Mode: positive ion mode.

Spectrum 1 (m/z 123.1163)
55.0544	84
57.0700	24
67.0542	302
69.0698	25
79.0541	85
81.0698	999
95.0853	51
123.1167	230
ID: Fragment formulas: 81.0698 C6H9+, 79.0541 C6H7+, 67.0542 C5H7+, 55.0544 C4H7+. The ion is C9H15+. RT = 6.0 min

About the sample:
Species: Mus musculus
MS platform: Q Exactive
Material: feces
Extract: 70% methanol
Genotype: heterozygous Baat knockout
Project: BAAT knockout mouse metabolome
Keywords: Mouse, bile acid, BAAT
